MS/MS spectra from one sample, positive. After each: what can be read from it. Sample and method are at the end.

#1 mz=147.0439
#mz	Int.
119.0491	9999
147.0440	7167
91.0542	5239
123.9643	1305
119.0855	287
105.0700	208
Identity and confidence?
Ion formula C9H7O2+; adduct and structure open. (p = 1.00). RT 561 s.

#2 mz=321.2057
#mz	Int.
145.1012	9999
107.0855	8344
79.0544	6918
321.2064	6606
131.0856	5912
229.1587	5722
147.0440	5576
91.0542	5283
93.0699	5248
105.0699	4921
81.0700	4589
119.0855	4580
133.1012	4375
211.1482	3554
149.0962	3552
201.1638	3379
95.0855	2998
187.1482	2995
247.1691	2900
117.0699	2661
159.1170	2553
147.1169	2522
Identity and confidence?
Level 3: related to the [M+H]+ ion of nandrolone, CC12CCC3C4=C(CCC3C1CCC2O)CC(=O)CC4, with +CH2O2 (+46.0055 Da). So [M+H]+ of C19H28O4. The scaffold is a hypothesis. RT 550 s.

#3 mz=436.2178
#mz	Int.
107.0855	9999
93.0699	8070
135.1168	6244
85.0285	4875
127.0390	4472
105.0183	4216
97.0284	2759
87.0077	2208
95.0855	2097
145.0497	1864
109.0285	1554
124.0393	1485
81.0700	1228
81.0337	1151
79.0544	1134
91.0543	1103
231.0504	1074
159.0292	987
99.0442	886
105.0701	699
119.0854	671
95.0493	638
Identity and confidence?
Likely formula C19H30O10 ([M+NH4]+, ion C19H34NO10+). (p = 0.99). RT 553 s.
Possible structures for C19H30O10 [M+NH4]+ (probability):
CC(C)C1=CC(OC2OC(COC(=O)CC(=O)O)C(O)C(O)C2O)C(C)(O)CC1, p=0.11
CC(C)C1=C(OC2OC(COC(=O)CC(=O)O)C(O)C(O)C2O)CC(C)(O)CC1, p=0.04
other, p=0.85

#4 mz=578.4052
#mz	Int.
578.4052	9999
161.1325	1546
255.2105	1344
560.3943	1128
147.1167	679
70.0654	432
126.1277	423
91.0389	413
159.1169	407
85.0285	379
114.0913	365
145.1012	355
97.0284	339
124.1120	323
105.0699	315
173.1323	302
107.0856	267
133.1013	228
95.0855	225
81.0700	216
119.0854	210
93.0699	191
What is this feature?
Ion formula C33H56NO7+; adduct and structure open. Class: Steroids and steroid derivatives. (p = 1.00). RT 562 s.

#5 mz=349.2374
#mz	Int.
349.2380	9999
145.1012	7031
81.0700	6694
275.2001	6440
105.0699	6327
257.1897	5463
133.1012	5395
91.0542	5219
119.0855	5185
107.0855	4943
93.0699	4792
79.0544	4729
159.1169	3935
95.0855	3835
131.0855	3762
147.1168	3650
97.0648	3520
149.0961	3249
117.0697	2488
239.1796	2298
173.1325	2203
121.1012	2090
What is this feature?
Ion formula C21H33O4+; adduct and structure open. (p = 1.00). RT 564 s.

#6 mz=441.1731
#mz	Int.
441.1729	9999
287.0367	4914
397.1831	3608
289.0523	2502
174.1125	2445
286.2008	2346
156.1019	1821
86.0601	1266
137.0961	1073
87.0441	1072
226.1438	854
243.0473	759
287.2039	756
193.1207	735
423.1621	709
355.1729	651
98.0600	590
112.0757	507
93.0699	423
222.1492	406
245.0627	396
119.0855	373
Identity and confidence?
Likely formula C19H30O10 ([M+Na]+, ion C19H30NaO10+). (p = 0.95). RT 561 s.

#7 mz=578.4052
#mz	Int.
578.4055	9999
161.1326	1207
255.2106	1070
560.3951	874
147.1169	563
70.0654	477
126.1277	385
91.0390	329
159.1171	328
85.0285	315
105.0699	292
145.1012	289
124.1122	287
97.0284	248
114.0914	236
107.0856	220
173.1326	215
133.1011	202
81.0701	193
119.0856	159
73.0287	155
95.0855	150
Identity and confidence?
Ion formula C33H56NO7+; adduct and structure open. Class: Steroids and steroid derivatives. (p = 1.00). RT 553 s.

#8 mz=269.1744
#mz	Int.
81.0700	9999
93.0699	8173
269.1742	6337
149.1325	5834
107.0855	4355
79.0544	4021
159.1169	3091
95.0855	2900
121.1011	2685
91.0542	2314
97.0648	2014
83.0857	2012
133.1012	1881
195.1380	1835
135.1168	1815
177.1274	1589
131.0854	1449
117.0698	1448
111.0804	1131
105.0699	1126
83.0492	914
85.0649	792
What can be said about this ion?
Ion formula C15H25O4+; adduct and structure open. (p = 1.00). RT 559 s.

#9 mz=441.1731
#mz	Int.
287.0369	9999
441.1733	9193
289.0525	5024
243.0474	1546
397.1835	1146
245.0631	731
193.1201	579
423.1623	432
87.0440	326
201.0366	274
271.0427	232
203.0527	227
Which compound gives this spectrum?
Likely formula C19H30O10 ([M+Na]+, ion C19H30NaO10+). (p = 0.99). RT 552 s.

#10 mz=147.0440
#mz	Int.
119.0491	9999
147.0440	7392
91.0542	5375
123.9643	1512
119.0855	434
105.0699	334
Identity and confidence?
Ion formula C9H7O2+; adduct and structure open. (p = 1.00). RT 553 s.

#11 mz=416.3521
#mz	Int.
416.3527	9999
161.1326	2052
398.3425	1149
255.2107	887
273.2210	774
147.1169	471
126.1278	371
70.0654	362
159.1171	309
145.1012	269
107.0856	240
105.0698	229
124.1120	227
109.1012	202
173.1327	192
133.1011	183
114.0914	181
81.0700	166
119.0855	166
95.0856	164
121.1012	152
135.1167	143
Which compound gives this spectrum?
[M+H]+, C27H45NO2, CC1CCC2(NC1)OC1CC3C4CCC5CC(O)CCC5(C)C4CCC3(C)C1C2C, Tomatidine [level 2]. Belongs to Lipids and lipid-like molecules / Steroids and steroid derivatives. RT 555 s.

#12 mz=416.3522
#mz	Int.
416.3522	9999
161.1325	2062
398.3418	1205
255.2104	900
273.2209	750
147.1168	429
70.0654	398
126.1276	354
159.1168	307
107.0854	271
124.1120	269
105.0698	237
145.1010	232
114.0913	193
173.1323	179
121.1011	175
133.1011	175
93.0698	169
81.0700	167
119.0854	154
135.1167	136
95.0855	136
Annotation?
C27H45NO2, seen as [M+H]+. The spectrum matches Tomatidine, CC1CCC2(NC1)OC1CC3C4CCC5CC(O)CCC5(C)C4CCC3(C)C1C2C (MSI level 2). Compound class: Lipids and lipid-like molecules > Steroids and steroid derivatives. RT 564 s.

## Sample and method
Species: Solanum lycopersicum
MS platform: Q Exactive
Method: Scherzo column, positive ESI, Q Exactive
Material: Leaves
Extract: methanol-water (1:1)
Dataset: Tomato Endophyte Positive Mode
